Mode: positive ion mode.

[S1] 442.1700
Main peaks (25-100%): m/z 126.091 [C7H12NO+], 154.086 [C8H12NO2+], 214.107 [C10H16NO4+], 223.060 [C11H11O5+]
Other peaks (0-25%): m/z 89.060 [C4H9O2+], 114.055 [C5H8NO2+], 174.076 [C7H12NO4+], 232.929, 237.076 [C12H13O5+], 242.102 [C11H16NO5+], 336.107 [C16H18NO7+], 364.101 [C17H18NO8+ (C3H10O2 lost)], 396.128 [C18H22NO9+ (C2H6O lost)], 410.144 [C19H24NO9+ (CH4O lost)]
Result: Level 4: C20H28NO10+. Observed at 3.5 min.

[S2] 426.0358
Main peaks (25-100%): m/z 156.011 [C6H6NO2S+], 232.928, 329.026 [C10H11N5O4S2+•]
Other peaks (0-25%): m/z 90.977, 92.049, 108.044 [C6H6NO+], 116.027 [C3H6N3S+], 156.081 [C11H10N+], 157.015, 171.138, 183.092, 247.053, 250.939, 426.036 [precursor]
Result: C15H16N5O4S3+; most likely C15H15N5O4S3 as [M+H]+. No structure assigned. Likely class: Benzene and substituted derivatives. Observed at 3.7 min.
Candidates for C15H15N5O4S3 [M+H]+, with the chance of each: Cc1nnc(NS(=O)(=O)c2ccc(NS(=O)(=O)c3ccc(N)cc3)cc2)s1 (in silico) (0.22); other (0.78)

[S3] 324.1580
Main peaks (25-100%): m/z 58.066 [C3H8N+], 324.159 [precursor]
Other peaks (0-25%): m/z 84.081 [C5H10N+], 84.960, 179.085 [C14H11+], 195.080 [C14H11O+], 205.064 [C15H9O+], 207.080 [C15H11O+], 223.075 [C15H11O2+], 232.928, 233.096 [C17H13O+ (C3H9NO2 lost)], 250.939, 279.102 [C18H15O3+ (C2H7N lost)], 280.169 [C19H22NO+ (CO2 lost)]
Result: Tentative composition C20H22NO3+. Observed at 3.2 min.

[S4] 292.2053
Main peaks (25-100%): m/z 91.054 [C7H7+], 205.102 [C16H13+ (C5H13N lost)], 292.205 [precursor]
Other peaks (0-25%): m/z 105.070 [C8H9+], 117.070 [C9H9+], 131.085 [C10H11+], 179.085 [C14H11+], 191.085 [C15H11+], 206.108 [C16H14+•], 233.918, 242.922, 247.148 [C19H19+ (C2H7N lost)], 253.912, 262.917
Result: C21H26N+; most likely C21H25N as [M+H]+. No structure assigned. Observed at 4.9 min.
Candidates for C21H25N [M+H]+, with the chance of each: Melitracen, CN(C)CCC=C1c2ccccc2C(C)(C)c2ccccc21 (0.20); CN(C)CCC=C1C=CC2=C(CCC=C2)Cc2ccccc21 (0.05); other (0.75)

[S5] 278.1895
Main peaks (25-100%): m/z 91.054 [C7H7+], 105.070 [C8H9+], 117.070 [C9H9+], 233.132 [C18H17+ (C2H7N lost)], 278.190 [precursor]
Other peaks (0-25%): m/z 84.081 [C5H10N+], 124.087, 155.085 [C12H11+], 156.011, 191.085 [C15H11+ (C5H13N lost)], 204.044, 205.101 [C16H13+ (C4H11N lost)], 213.922, 218.109 [C17H14+•]
Result: Ion formula C20H24N+; adduct and structure open. Likely class: Dibenzocycloheptenes. Observed at 6.1 min.

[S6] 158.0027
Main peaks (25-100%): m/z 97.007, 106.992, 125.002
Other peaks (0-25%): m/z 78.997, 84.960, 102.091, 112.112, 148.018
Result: Unknown. Observed at 4.7 min.

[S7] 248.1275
Main peaks (25-100%): m/z 188.070 [C11H10NO2+ (C3H8O lost)], 216.102 [C13H14NO2+ (CH4O lost)], 248.128 [precursor]
Other peaks (0-25%): m/z 184.969, 206.081 [C11H12NO3+ (C3H6 lost)], 217.105, 220.096 [C12H14NO3+ (C2H4 lost)], 234.112 [C13H16NO3+ (CH2 lost)], 235.116
Result: C14H18NO3+; most likely C14H17NO3 as [M+H]+. No structure assigned. Observed at 6.2 min.

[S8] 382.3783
Main peaks (25-100%): m/z 72.081 [C4H10N+], 294.278 [C19H36NO+ (C4H12N2 lost)], 312.878, 319.896, 365.353 [C23H45N2O+ (NH3 lost)], 382.379 [precursor]
Other peaks (0-25%): m/z 171.137, 277.018, 295.283, 296.890, 310.889, 311.304 [C19H39N2O+ (C4H9N lost)], 311.387, 345.915
Result: C23H48N3O+; most likely C23H47N3O as [M+H]+. No structure assigned. Observed at 5.2 min.

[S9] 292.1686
Main peaks (25-100%): m/z 84.081 [C5H10N+], 229.101 [C18H13+ (C2H9NO lost)], 292.169 [precursor]
Other peaks (0-25%): m/z 58.065 [C3H8N+], 91.054 [C7H7+], 178.077 [C14H10+•], 191.085 [C15H11+], 203.085 [C16H11+ (C4H11NO lost)], 204.093, 219.083, 219.117 [C17H15+ (C3H7NO lost)], 230.104, 247.111 [C18H15O+ (C2H7N lost)], 274.158 [C20H20N+ (H2O lost)]
Result: C20H22NO+; most likely C20H21NO as [M+H]+. No structure assigned. Likely class: Dibenzocycloheptenes. Observed at 3.9 min.
Candidates for C20H21NO [M+H]+, with the chance of each: CN(C)CCC=C1c2ccccc2C2OC2c2ccccc21 (0.24); CN(C)CCC=C1c2ccccc2CC(=O)c2ccccc21 (in silico) (0.14); other (0.62)

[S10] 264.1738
Main peaks (25-100%): m/z 91.054 [C7H7+ benzyl/tropylium], 105.070 [C8H9+], 117.070 [C9H9+], 191.085 [C15H11+ (C4H11N lost)], 233.132 [C18H17+ (CH5N lost)], 264.174 [precursor]
Other peaks (0-25%): m/z 70.065 [C4H8N+], 129.070 [C10H9+], 155.085 [C12H11+], 178.077, 179.085 [C14H11+ (C5H11N lost)], 205.101 [C16H13+ (piece *C=C1c2ccccc2CCc2ccccc21)], 218.109 [C17H14+•], 234.136
Result: Putatively Nortriptyline (C19H21N, [M+H]+): CNCCC=C1c2ccccc2CCc2ccccc21. Observed at 4.5 min.

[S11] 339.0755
Main peaks (25-100%): m/z 155.069 [C6H9N3O2+•], 156.077 [C6H10N3O2+], 339.076 [precursor]
Other peaks (0-25%): m/z 93.033 [C6H5O+], 120.044 [C7H6NO+], 136.039 [C7H6NO2+], 148.050 [C7H6N3O+], 154.061 [C6H8N3O2+], 184.006 [C7H6NO3S+], 198.022 [C8H8NO3S+], 201.053, 218.023 [C6H8N3O4S+], 273.097 [C13H13N4O3+ (H2O2S lost)], 315.885
Result: C13H15N4O5S+; most likely C13H14N4O5S as [M+H]+. No structure assigned. Likely class: Benzene and substituted derivatives. Observed at 3.5 min.
Candidates for C13H14N4O5S [M+H]+, with the chance of each: COc1cc(NS(=O)(=O)c2ccc(NC=O)cc2)nc(OC)n1 (0.49); COc1cc(OC)nc(NS(=O)(=O)c2ccc(NC=O)cc2)n1 (in silico) (0.06); other (0.45)

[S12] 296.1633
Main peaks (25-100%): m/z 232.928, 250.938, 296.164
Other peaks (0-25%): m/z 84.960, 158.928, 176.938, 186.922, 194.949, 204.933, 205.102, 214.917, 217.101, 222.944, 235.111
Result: No confident match or formula. Observed at 3.4 min.

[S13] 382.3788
Main peaks (25-100%): m/z 72.081 [C4H10N+], 294.278 [C19H36NO+ (C4H12N2 lost)], 365.353 [C23H45N2O+ (NH3 lost)], 382.379 [precursor]
Other peaks (0-25%): m/z 171.138, 295.281, 310.886, 311.305 [C19H39N2O+ (C4H9N lost)], 312.879, 366.356
Result: C23H48N3O+; most likely C23H47N3O as [M+H]+. No structure assigned. Observed at 5.7 min.

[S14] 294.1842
Main peaks (25-100%): m/z 84.081 [C5H10N+], 249.127 [C18H17O+ (C2H7N lost)], 294.184 [precursor]
Other peaks (0-25%): m/z 91.054 [C7H7+], 105.070 [C8H9+], 107.049 [C7H7O+], 117.070 [C9H9+], 121.065 [C8H9O+], 133.065 [C9H9O+], 155.085 [C12H11+], 207.080 [C15H11O+ (C5H13N lost)], 248.940, 257.967, 275.979
Result: C20H24NO+; most likely C20H23NO as [M+H]+. No structure assigned. Observed at 4.0 min.

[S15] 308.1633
Main peaks (25-100%): m/z 58.066 [C3H8N+], 229.101 [C18H13+ (C2H9NO2 lost)], 290.153 [C20H20NO+ (H2O lost)], 308.164 [precursor]
Other peaks (0-25%): m/z 70.065 [C4H8N+], 91.054 [C7H7+], 131.049 [C9H7O+], 205.101 [C16H13+], 217.101 [C17H13+ (C3H9NO2 lost)], 219.081 [C16H11O+ (C4H11NO lost)], 231.117 [C18H15+ (C2H7NO2 lost)], 247.111 [C18H15O+ (C2H7NO lost)], 272.143 [C20H18N+ (2 H2O lost)], 291.156
Result: C20H22NO2+; most likely C20H21NO2 as [M+H]+. No structure assigned. Likely class: Dibenzocycloheptenes. Observed at 3.7 min.

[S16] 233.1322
Main peaks (25-100%): m/z 91.054 [C7H7+], 105.070 [C8H9+], 233.132 [precursor]
Other peaks (0-25%): m/z 84.960, 117.070 [C9H9+], 129.070 [C10H9+], 155.085 [C12H11+ (C6H6 lost)], 178.077, 191.085 [C15H11+ (C3H6 lost)], 192.091, 203.085 [C16H11+ (C2H6 lost)], 204.093, 205.101 [C16H13+ (C2H4 lost)], 218.109 [C17H14+•]
Result: Ion formula C18H17+; adduct and structure open. Possibly an in-source product of S10. Observed at 4.6 min.

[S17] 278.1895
Main peaks (25-100%): m/z 91.054 [C7H7+], 105.070 [C8H9+], 117.070 [C9H9+], 233.132 [C18H17+ (C2H7N lost)], 278.190 [precursor]
Other peaks (0-25%): m/z 84.081 [C5H10N+], 124.087, 155.085 [C12H11+], 156.011, 191.085 [C15H11+ (C5H13N lost)], 204.044, 205.101 [C16H13+ (C4H11N lost)], 213.922, 218.109 [C17H14+•]
Result: Ion formula C20H24N+; adduct and structure open. Likely class: Dibenzocycloheptenes. Observed at 5.6 min.

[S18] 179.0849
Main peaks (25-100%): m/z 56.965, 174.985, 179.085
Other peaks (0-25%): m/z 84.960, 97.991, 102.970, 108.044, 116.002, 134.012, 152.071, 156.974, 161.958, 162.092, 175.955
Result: No annotation. Observed at 4.6 min.

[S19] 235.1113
Main peaks (25-100%): m/z 217.101 [C17H13+ (H2O lost)], 235.112 [precursor]
Other peaks (0-25%): m/z 91.054 [C7H7+], 99.987, 117.998, 148.112, 193.101 [C15H13+ (C2H2O lost)], 202.077, 212.964, 218.104
Result: Ion formula C17H15O+; adduct and structure open. Observed at 5.9 min.

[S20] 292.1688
Main peaks (25-100%): m/z 91.054 [C7H7+], 105.070 [C8H9+], 117.070 [C9H9+], 233.132 [C18H17+ (C2H5NO lost)], 292.169 [precursor]
Other peaks (0-25%): m/z 72.045 [C3H6NO+], 90.977, 155.085 [C12H11+], 178.078, 191.085 [C15H11+], 205.101 [C16H13+ (C4H9NO lost)], 218.109 [C17H14+•], 234.136, 262.918
Result: C20H22NO+; most likely C20H21NO as [M+H]+. No structure assigned. Observed at 5.6 min.
Candidates for C20H21NO [M+H]+, with the chance of each: CN(C=O)CCC=C1c2ccccc2CCc2ccccc21 (0.30); CC(=O)NCCC=C1c2ccccc2CCc2ccccc21 (in silico) (0.07); other (0.63)

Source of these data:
MS platform: Q Exactive
Study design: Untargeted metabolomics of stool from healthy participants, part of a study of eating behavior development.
Run type: standard
Method: C18 RP-UHPLC, Q Exactive, positive mode
Dataset: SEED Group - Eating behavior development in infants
Tags: Metabolomics
